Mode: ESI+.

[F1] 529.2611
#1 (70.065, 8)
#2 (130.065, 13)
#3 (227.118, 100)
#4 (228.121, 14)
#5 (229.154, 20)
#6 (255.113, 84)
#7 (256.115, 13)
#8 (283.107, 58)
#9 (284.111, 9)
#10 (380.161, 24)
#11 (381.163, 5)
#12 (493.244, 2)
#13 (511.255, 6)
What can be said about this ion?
The ion is C27H37N4O7+. Another ion of the same compound would help confirm this. tR 430 s.
Peak formulas, by exact mass: 511.255 = C27H35N4O6+ loss of H2O; 380.161 = C21H22N3O4+ loss of C6H15NO3; 283.107 = C16H15N2O3+; 255.113 = C15H15N2O2+; 229.154 = C11H21N2O3+; 227.118 = C14H15N2O+; 130.065 = C9H8N+; 70.065 = C4H8N+

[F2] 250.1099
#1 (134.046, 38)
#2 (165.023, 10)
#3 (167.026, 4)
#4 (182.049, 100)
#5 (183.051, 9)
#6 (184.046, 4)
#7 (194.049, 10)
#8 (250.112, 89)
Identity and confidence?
Likely formula C11H15N5S ([M+H]+, ion C11H16N5S+). Class: Imidazopyrimidines. tR 430 s.
Ranked candidates for C11H15N5S [M+H]+: N-(3-methylbut-2-enyl)-2-methylsulfanyl-7H-purin-6-amine, CSc1nc(NCC=C(C)C)c2[nH]cnc2n1 34%; not listed 66%
Peak formulas, by exact mass: 250.112 = C11H16N5S+ (precursor); 194.049 = C7H8N5S+ loss of C4H8; 182.049 = C6H8N5S+ loss of C5H8; 165.023 = C6H5N4S+ loss of C5H11N; 134.046 = C5H4N5+ loss of C6H12S

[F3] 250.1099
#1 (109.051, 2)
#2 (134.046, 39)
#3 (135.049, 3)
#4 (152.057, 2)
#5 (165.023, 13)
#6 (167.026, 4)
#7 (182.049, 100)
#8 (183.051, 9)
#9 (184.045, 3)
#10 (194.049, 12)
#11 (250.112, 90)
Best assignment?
Likely formula C11H15N5S ([M+H]+, ion C11H16N5S+). Class: Imidazopyrimidines. tR 432 s.
Ranked candidates for C11H15N5S [M+H]+: N-(3-methylbut-2-enyl)-2-methylsulfanyl-7H-purin-6-amine, CSc1nc(NCC=C(C)C)c2[nH]cnc2n1 34%; not listed 66%
Peak formulas, by exact mass: 250.112 = C11H16N5S+ (precursor); 194.049 = C7H8N5S+ loss of C4H8; 182.049 = C6H8N5S+ loss of C5H8; 165.023 = C6H5N4S+ loss of C5H11N; 134.046 = C5H4N5+ loss of C6H12S

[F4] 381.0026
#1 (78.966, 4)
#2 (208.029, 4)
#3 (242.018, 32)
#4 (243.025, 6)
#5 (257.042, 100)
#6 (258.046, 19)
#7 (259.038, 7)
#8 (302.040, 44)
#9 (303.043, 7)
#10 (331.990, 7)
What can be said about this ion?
No annotation. tR 438 s.

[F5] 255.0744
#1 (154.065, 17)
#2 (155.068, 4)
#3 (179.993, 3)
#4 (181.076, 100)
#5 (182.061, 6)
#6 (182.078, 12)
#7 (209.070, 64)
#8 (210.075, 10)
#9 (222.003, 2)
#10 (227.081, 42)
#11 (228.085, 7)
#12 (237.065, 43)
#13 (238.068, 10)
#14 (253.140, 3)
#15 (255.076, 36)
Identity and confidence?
Likely formula C14H10N2O3 ([M+H]+, ion C14H11N2O3+). tR 441 s.
Ranked candidates for C14H10N2O3 [M+H]+: 9H-Pyrido(3,4-b)indole-3-carboxylic acid, 1-acetyl-, CC(=O)c1nc(C(=O)O)cc2c1[nH]c1ccccc12 15%; O=C(O)c1cc2c([nH]c3ccccc32)c(C=CO)n1 (in silico) 10%; not listed 75%
Peak formulas, by exact mass: 255.076 = C14H11N2O3+ (precursor); 237.065 = C14H9N2O2+ loss of H2O; 227.081 = C13H11N2O2+ loss of CO; 209.070 = C13H9N2O+ loss of CH2O2; 181.076 = C12H9N2+ loss of C2H2O3; 154.065 = C11H8N+ loss of C3H3NO3

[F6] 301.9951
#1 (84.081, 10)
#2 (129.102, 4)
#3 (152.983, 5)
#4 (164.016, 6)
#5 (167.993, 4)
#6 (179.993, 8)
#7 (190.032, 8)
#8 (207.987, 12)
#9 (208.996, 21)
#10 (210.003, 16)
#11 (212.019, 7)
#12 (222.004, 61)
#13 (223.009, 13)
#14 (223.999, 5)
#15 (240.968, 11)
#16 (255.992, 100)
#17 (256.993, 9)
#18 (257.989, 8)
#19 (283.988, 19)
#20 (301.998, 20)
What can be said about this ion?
Likely formula C11H11NO3S3 ([M+H]+, ion C11H12NO3S3+). tR 441 s.
Peak formulas, by exact mass: 301.998 = C11H12NO3S3+ (precursor); 255.992 = C10H10NOS3+ loss of CH2O2; 240.968 = C9H7NOS3+•; 222.004 = C10H8NOS2+ loss of CH4O2S; 212.019 = C9H10NOS2+ loss of C2H2O2S; 210.003 = C9H8NOS2+ loss of C2H4O2S; 208.996 = C9H7NOS2+•; 207.987 = C9H6NOS2+ loss of C2H6O2S; 190.032 = C10H8NOS+ loss of CH4O2S2; 179.993 = C8H6NS2+ loss of C3H6O3S; 164.016 = C8H6NOS+ loss of C3H6O2S2; 152.983 = C7H5S2+ loss of C4H7NO3S

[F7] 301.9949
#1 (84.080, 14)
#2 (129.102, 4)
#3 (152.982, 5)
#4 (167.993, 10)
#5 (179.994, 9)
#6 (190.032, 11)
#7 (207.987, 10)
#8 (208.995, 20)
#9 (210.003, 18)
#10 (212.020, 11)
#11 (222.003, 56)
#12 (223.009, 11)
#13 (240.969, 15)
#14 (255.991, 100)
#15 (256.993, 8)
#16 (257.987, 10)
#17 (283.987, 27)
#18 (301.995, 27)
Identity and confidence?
Likely formula C11H11NO3S3 ([M+H]+, ion C11H12NO3S3+). tR 443 s.
Peak formulas, by exact mass: 301.995 = C11H12NO3S3+ (precursor); 283.987 = C11H10NO2S3+ loss of H2O; 255.991 = C10H10NOS3+ loss of CH2O2; 240.969 = C9H7NOS3+•; 222.003 = C10H8NOS2+ loss of CH4O2S; 212.020 = C9H10NOS2+ loss of C2H2O2S; 210.003 = C9H8NOS2+ loss of C2H4O2S; 208.995 = C9H7NOS2+•; 207.987 = C9H6NOS2+ loss of C2H6O2S; 190.032 = C10H8NOS+ loss of CH4O2S2; 179.994 = C8H6NS2+ loss of C3H6O3S; 167.993 = C7H6NS2+ loss of C4H6O3S; 152.982 = C7H5S2+ loss of C4H7NO3S

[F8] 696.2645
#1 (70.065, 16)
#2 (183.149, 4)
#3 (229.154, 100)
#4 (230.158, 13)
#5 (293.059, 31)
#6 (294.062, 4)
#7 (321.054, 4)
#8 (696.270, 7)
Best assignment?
Not annotated. tR 443 s.

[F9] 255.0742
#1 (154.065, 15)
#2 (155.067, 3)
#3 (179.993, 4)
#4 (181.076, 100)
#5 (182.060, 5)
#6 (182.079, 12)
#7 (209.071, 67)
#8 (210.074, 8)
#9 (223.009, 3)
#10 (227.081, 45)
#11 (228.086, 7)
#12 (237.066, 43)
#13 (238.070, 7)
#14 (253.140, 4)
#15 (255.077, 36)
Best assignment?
Likely formula C14H10N2O3 ([M+H]+, ion C14H11N2O3+). tR 444 s.
Ranked candidates for C14H10N2O3 [M+H]+: 9H-Pyrido(3,4-b)indole-3-carboxylic acid, 1-acetyl-, CC(=O)c1nc(C(=O)O)cc2c1[nH]c1ccccc12 15%; O=C(O)c1cc2c([nH]c3ccccc32)c(C=CO)n1 (in silico) 10%; not listed 75%
Peak formulas, by exact mass: 255.077 = C14H11N2O3+ (precursor); 237.066 = C14H9N2O2+ loss of H2O; 227.081 = C13H11N2O2+ loss of CO; 209.071 = C13H9N2O+ loss of CH2O2; 182.060 = C12H8NO+ loss of C2H3NO2; 181.076 = C12H9N2+ loss of C2H2O3; 154.065 = C11H8N+ loss of C3H3NO3

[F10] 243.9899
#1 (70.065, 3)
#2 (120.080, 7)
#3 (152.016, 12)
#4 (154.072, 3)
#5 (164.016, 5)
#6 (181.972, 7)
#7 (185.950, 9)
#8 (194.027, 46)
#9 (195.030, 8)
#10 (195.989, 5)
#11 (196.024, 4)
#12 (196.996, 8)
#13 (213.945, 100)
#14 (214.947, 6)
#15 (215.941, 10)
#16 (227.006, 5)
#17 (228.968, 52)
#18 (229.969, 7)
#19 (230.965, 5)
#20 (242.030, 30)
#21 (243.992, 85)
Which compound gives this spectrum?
Likely formula C9H9NOS3 ([M+H]+, ion C9H10NOS3+). tR 447 s.
Ranked candidates for C9H9NOS3 [M+H]+: CSc1nc2ccc(O)c(SC)c2s1 (in silico) 8%; CSc1cc(O)c2nc(SC)sc2c1 (in silico) 5%; CSc1nc2c(SC)cc(O)cc2s1 (in silico) 3%; not listed 84%
Peak formulas, by exact mass: 243.992 = C9H10NOS3+ (precursor); 228.968 = C8H7NOS3+•; 213.945 = C7H4NOS3+ loss of C2H6; 185.950 = C6H4NS3+ loss of C3H6O; 181.972 = C7H4NOS2+ loss of C2H6S; 164.016 = C8H6NOS+ loss of CH4S2; 152.016 = C7H6NOS+ loss of C2H4S2; 120.080 = C8H10N+ loss of COS3

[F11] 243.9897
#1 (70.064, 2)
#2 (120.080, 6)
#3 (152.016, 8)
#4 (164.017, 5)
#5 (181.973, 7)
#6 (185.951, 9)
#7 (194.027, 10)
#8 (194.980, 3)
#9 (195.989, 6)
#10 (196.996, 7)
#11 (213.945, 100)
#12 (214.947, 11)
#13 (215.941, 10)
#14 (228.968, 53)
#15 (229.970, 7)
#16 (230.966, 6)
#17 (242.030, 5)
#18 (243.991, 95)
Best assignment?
Likely formula C9H9NOS3 ([M+H]+, ion C9H10NOS3+). tR 450 s.
Ranked candidates for C9H9NOS3 [M+H]+: CSc1nc2ccc(O)c(SC)c2s1 (in silico) 8%; CSc1cc(O)c2nc(SC)sc2c1 (in silico) 5%; CSc1nc2c(SC)cc(O)cc2s1 (in silico) 3%; not listed 84%
Peak formulas, by exact mass: 243.991 = C9H10NOS3+ (precursor); 228.968 = C8H7NOS3+•; 213.945 = C7H4NOS3+ loss of C2H6; 195.989 = C8H6NOS2+ loss of CH4S; 185.951 = C6H4NS3+ loss of C3H6O; 181.973 = C7H4NOS2+ loss of C2H6S; 164.017 = C8H6NOS+ loss of CH4S2; 152.016 = C7H6NOS+ loss of C2H4S2; 120.080 = C8H10N+ loss of COS3

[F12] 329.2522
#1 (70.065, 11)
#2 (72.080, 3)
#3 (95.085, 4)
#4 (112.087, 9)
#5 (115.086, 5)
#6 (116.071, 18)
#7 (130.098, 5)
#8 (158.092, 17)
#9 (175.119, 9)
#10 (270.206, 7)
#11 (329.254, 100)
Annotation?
Likely formula C16H32N4O3 ([M+H]+, ion C16H33N4O3+). Class: Carboxylic acids and derivatives. tR 450 s.
Peak formulas, by exact mass: 329.254 = C16H33N4O3+ (precursor); 270.206 = C15H28NO3+ loss of CH5N3; 175.119 = C6H15N4O2+ loss of C10H18O; 158.092 = C6H12N3O2+ loss of C10H21NO; 130.098 = C5H12N3O+ loss of C11H21NO2; 116.071 = C5H10NO2+; 115.086 = C5H11N2O+; 112.087 = C5H10N3+; 95.085 = C7H11+; 72.080 = C4H10N+; 70.065 = C4H8N+

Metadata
Organism or sample type: Burkholderia
Instrument: impact
Extract: ethyl acetate
Genotype: hmgA variant
Strain: Burkholderia cenocepacia J2315 hmgA variant
Time: 48 h
Medium: LB
Data set: Burkholderia trimethoprim LB
Repository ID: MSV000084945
